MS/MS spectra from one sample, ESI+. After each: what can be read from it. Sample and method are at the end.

MsmsSpectrum(spectrum_id="S1", pepmass=239.1273, charge="1+", collision_energy=30, peaks=[(59.0497,22,"C3H7O+ (loss of C10H12O3)"),(83.9679,12),(89.0600,100,"C4H9O2+ (loss of C9H10O2)"),(105.0337,31,"C7H5O+ (loss of C6H14O3)"),(133.0856,23,"C6H13O3+ (loss of C7H6O)"),(153.0395,16),(161.9376,16),(163.0750,47,"C10H11O2+ (loss of C3H8O2)"),(185.0570,11),(187.1354,12),(215.9074,13)])
Annotation: C13H19O4+; most likely C13H18O4 as [M+H]+. No structure assigned. Class: Benzene and substituted derivatives. Confidence 0.92. Retention 1614 s.

MsmsSpectrum(spectrum_id="S2", pepmass=600.4672, charge="1+", collision_energy=30, peaks=[(56.0724,9),(89.0600,100,"C4H9O2+"),(133.0856,50,"C6H13O3+"),(155.1662,12),(177.1116,17,"C8H17O4+"),(213.0495,22),(213.0607,72,"C6H13O8+"),(394.1376,12)])
Annotation: Polidocanol, CCCCCCCCCCCCOCCOCCOCCOCCOCCOCCOCCOCCOCCO or a close isomer (C30H62O10, [M+NH4]+). Class: Organooxygen compounds. Confidence 0.96. Retention 1615 s.
Chance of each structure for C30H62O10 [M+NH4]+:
Polidocanol, CCCCCCCCCCCCOCCOCCOCCOCCOCCOCCOCCOCCOCCO, p=0.96
not listed, p=0.04

MsmsSpectrum(spectrum_id="S3", pepmass=239.1485, charge="1+", collision_energy=30, peaks=[(59.0498,23,"C3H7O+ (loss of C7H16O5)"),(89.0600,100,"C4H9O2+ (loss of C6H14O4)"),(105.0338,38,"C7H5O+ (loss of C3H18O5)"),(133.0860,32,"C6H13O3+ (loss of C4H10O3)"),(160.9646,14),(163.0753,36),(191.0000,11),(205.0638,11)])
Annotation: Composition C10H23O6+; not identified further. Possibly formed in the source. Confidence 0.97. Retention 1634 s.

MsmsSpectrum(spectrum_id="S4", pepmass=239.1485, charge="1+", collision_energy=30, peaks=[(59.0496,31,"C3H7O+ (loss of C7H16O5)"),(89.0600,100,"C4H9O2+ (loss of C6H14O4)"),(105.0335,22,"C7H5O+ (loss of C3H18O5)"),(117.9408,10),(130.1199,10),(133.0858,33,"C6H13O3+ (loss of C4H10O3)"),(147.9717,11),(163.0752,28),(183.1723,11)])
Annotation: C10H23O6+; most likely C10H22O6 as [M+H]+. No structure assigned. Class: Organooxygen compounds. Confidence 0.97. Retention 1644 s.
Chance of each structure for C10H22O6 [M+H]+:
pentaethylene glycol, OCCOCCOCCOCCOCCO, p=0.30
not listed, p=0.70

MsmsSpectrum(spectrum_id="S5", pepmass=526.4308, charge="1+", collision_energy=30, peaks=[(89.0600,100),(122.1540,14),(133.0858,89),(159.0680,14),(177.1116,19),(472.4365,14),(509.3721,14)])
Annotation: C27H60NO8+; most likely C27H56O8 as [M+NH4]+. No structure assigned. Confidence 0.93. Retention 1644 s.
Chance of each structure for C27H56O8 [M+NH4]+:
CCCCCCCCCCCCCOCCOCCOCCOCCOCCOCCOCCO, p=0.19
CCCCCCCCCCCC(C)OCCOCCOCCOCCOCCOCCOCCO (in silico), p=0.10
not listed, p=0.71

MsmsSpectrum(spectrum_id="S6", pepmass=239.1274, charge="1+", collision_energy=30, peaks=[(57.0341,11,"C3H5O+ (loss of C10H14O3)"),(59.0498,26,"C3H7O+ (loss of C10H12O3)"),(72.0858,10),(89.0600,100,"C4H9O2+ (loss of C9H10O2)"),(105.0337,27,"C7H5O+ (loss of C6H14O3)"),(133.0857,33,"C6H13O3+ (loss of C7H6O)"),(161.9722,12),(163.0751,33,"C10H11O2+ (loss of C3H8O2)"),(180.0105,9)])
Annotation: C13H19O4+; most likely C13H18O4 as [M+H]+. No structure assigned. Class: Benzene and substituted derivatives. Confidence 0.93. Retention 1645 s.

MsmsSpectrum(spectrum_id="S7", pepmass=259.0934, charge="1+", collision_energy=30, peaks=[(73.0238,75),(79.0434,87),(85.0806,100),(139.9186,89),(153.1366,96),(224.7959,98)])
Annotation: No annotation. Retention 1646 s.

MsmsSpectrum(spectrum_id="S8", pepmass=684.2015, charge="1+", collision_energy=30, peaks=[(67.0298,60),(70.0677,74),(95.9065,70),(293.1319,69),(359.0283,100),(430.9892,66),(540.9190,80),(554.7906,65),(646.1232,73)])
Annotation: Unassigned. Retention 1653 s.

MsmsSpectrum(spectrum_id="S9", pepmass=482.4045, charge="1+", collision_energy=30, peaks=[(89.0600,100),(133.0857,82),(177.1120,11),(213.7541,47),(220.8923,12),(283.1746,15,"C12H27O7+ (loss of C13H29N)")])
Annotation: C25H56NO7+; most likely C25H52O7 as [M+NH4]+. No structure assigned. Class: Organooxygen compounds. Confidence 0.90. Retention 1653 s.
Chance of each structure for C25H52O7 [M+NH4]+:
CCCCCCCCCCCCCOCCOCCOCCOCCOCCOCCO, p=0.28
CCCCCCCCCCCC(C)OCCOCCOCCOCCOCCOCCO (in silico), p=0.06
not listed, p=0.66

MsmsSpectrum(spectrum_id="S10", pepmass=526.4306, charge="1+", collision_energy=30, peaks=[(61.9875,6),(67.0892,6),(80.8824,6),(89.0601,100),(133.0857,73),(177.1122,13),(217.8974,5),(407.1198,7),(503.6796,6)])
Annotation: C27H60NO8+; most likely C27H56O8 as [M+NH4]+. No structure assigned. Class: Organooxygen compounds. Confidence 0.94. Retention 1655 s.
Chance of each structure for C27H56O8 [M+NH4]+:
CCCCCCCCCCCCCOCCOCCOCCOCCOCCOCCOCCO, p=0.19
CCCCCCCCCCCC(C)OCCOCCOCCOCCOCCOCCOCCO (in silico), p=0.10
not listed, p=0.71

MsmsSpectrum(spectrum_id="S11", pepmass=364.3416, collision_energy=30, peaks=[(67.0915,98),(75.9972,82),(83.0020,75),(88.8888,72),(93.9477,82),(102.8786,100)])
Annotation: Unknown. Retention 1663 s.

MsmsSpectrum(spectrum_id="S12", pepmass=482.4044, charge="1+", collision_energy=30, peaks=[(89.0600,100),(93.1201,7),(105.1328,5),(133.0856,55),(136.1108,6),(177.1116,13),(195.1215,7),(213.7632,30),(283.1751,6,"C12H27O7+ (loss of C13H29N)"),(294.8510,6),(353.1521,6),(360.9490,6)])
Annotation: C25H56NO7+; most likely C25H52O7 as [M+NH4]+. No structure assigned. Class: Organooxygen compounds. Confidence 0.94. Retention 1664 s.
Chance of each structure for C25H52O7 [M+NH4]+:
CCCCCCCCCCCCCOCCOCCOCCOCCOCCOCCO, p=0.50
not listed, p=0.50

MsmsSpectrum(spectrum_id="S13", pepmass=570.4566, charge="1+", collision_energy=30, peaks=[(51.9703,4),(89.0600,100,"C4H9O2+"),(133.0857,73,"C6H13O3+"),(177.1119,10,"C8H17O4+"),(365.9559,5),(446.8381,6),(451.1032,5),(533.5933,5)])
Annotation: C29H64NO9+; most likely C29H60O9 as [M+NH4]+. No structure assigned. Class: Organooxygen compounds. Confidence 0.93. Retention 1664 s.
Chance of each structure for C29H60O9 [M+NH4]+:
CCCCCCCCCCCC(C)OCCOCCOCCOCCOCCOCCOCCOCCO, p=0.26
CCCCCCCCCCCCCOCCOCCOCCOCCOCCOCCOCCOCCO, p=0.14
CCCCCCCCCCC(CC)OCCOCCOCCOCCOCCOCCOCCOCCO (in silico), p=0.04
CCCCCCC(CCCCCC)OCCOCCOCCOCCOCCOCCOCCOCCO (in silico), p=0.03
not listed, p=0.53

MsmsSpectrum(spectrum_id="S14", pepmass=239.1485, charge="1+", collision_energy=30, peaks=[(59.0497,32,"C3H7O+ (loss of C7H16O5)"),(60.9758,9),(89.0599,100,"C4H9O2+ (loss of C6H14O4)"),(94.0393,9),(105.0335,30,"C7H5O+ (loss of C3H18O5)"),(133.0856,25,"C6H13O3+ (loss of C4H10O3)"),(142.9262,14),(163.0751,41),(210.2466,10),(215.9077,14)])
Annotation: C10H23O6+; most likely C10H22O6 as [M+H]+. No structure assigned. Class: Organooxygen compounds. Confidence 0.96. Retention 1665 s.
Chance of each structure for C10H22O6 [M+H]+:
pentaethylene glycol, OCCOCCOCCOCCOCCO, p=0.30
not listed, p=0.70

MsmsSpectrum(spectrum_id="S15", pepmass=394.3520, charge="1+", collision_energy=30, peaks=[(89.0600,100),(113.9227,23),(133.0860,41),(158.2047,33),(195.1227,40,"C8H19O5+ (loss of C13H29N)"),(279.8043,26)])
Annotation: C21H48NO5+; most likely C21H44O5 as [M+NH4]+. No structure assigned. Class: Organooxygen compounds. Confidence 0.92. Retention 1666 s.
Chance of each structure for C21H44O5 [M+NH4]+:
2-[2-[2-(2-tridecoxyethoxy)ethoxy]ethoxy]ethanol, CCCCCCCCCCCCCOCCOCCOCCOCCO, p=0.08
2-[2-[2-(2-tridecan-7-yloxyethoxy)ethoxy]ethoxy]ethanol, CCCCCCC(CCCCCC)OCCOCCOCCOCCO, p=0.06
CCCCCCCCCCCC(C)OCCOCCOCCOCCO (in silico), p=0.04
not listed, p=0.82

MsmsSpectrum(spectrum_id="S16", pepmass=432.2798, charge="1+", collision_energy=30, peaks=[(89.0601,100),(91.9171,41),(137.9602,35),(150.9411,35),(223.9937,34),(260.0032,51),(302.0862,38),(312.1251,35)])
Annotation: Unassigned. Retention 1675 s.

MsmsSpectrum(spectrum_id="S17", pepmass=570.4565, charge="1+", collision_energy=30, peaks=[(60.9936,3),(62.9409,3),(89.0600,100,"C4H9O2+"),(117.0146,3),(133.0857,71,"C6H13O3+"),(161.8582,3),(177.1122,9,"C8H17O4+"),(239.8391,3),(250.1957,4),(260.3115,3),(306.3649,4)])
Annotation: C29H64NO9+; most likely C29H60O9 as [M+NH4]+. No structure assigned. Class: Organooxygen compounds. Confidence 0.93. Retention 1675 s.
Chance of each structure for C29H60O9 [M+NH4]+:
CCCCCCCCCCCC(C)OCCOCCOCCOCCOCCOCCOCCOCCO, p=0.26
CCCCCCCCCCCCCOCCOCCOCCOCCOCCOCCOCCOCCO, p=0.14
CCCCCCCCCCC(CC)OCCOCCOCCOCCOCCOCCOCCOCCO (in silico), p=0.04
CCCCCCC(CCCCCC)OCCOCCOCCOCCOCCOCCOCCOCCO (in silico), p=0.03
not listed, p=0.53

MsmsSpectrum(spectrum_id="S18", pepmass=394.3520, charge="1+", collision_energy=30, peaks=[(56.9178,31),(89.0602,100),(128.0141,28),(133.0857,92),(190.8467,30),(195.1221,63,"C8H19O5+ (loss of C13H29N)"),(221.0273,33)])
Annotation: C21H48NO5+; most likely C21H44O5 as [M+NH4]+. No structure assigned. Class: Organooxygen compounds. Confidence 0.92. Retention 1676 s.
Chance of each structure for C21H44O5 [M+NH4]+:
2-[2-[2-(2-tridecoxyethoxy)ethoxy]ethoxy]ethanol, CCCCCCCCCCCCCOCCOCCOCCOCCO, p=0.16
CCCCCCCCCCCC(C)OCCOCCOCCOCCO (in silico), p=0.03
not listed, p=0.81

MsmsSpectrum(spectrum_id="S19", pepmass=239.1274, charge="1+", collision_energy=30, peaks=[(59.0497,13,"C3H7O+ (loss of C10H12O3)"),(89.0600,100,"C4H9O2+ (loss of C9H10O2)"),(89.9434,9),(105.0337,26,"C7H5O+ (loss of C6H14O3)"),(133.0856,17,"C6H13O3+ (loss of C7H6O)"),(140.1184,9),(163.0749,24,"C10H11O2+ (loss of C3H8O2)"),(173.1039,7),(178.0351,11),(231.7653,7)])
Annotation: C13H19O4+; most likely C13H18O4 as [M+H]+. No structure assigned. Class: Benzene and substituted derivatives. Confidence 0.92. Retention 1677 s.

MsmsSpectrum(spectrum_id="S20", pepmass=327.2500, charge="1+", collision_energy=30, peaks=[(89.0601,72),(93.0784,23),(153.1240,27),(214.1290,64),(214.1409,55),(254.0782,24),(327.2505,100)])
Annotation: No confident match or formula. Retention 1677 s.

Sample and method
Mass spectrometer: Thermo Q Exactive HF-X Orbitrap
Method: reversed phase C30, polarity switching
Run type: pooled QC
This injection: material: Blood (plasma); sample source: Plasma VLDL Fraction; sec fraction: QC Pool; chromatography: Reversed phase; Thermo Accucore C30 (150 x 2.1 mm, 2.6 µm)
Data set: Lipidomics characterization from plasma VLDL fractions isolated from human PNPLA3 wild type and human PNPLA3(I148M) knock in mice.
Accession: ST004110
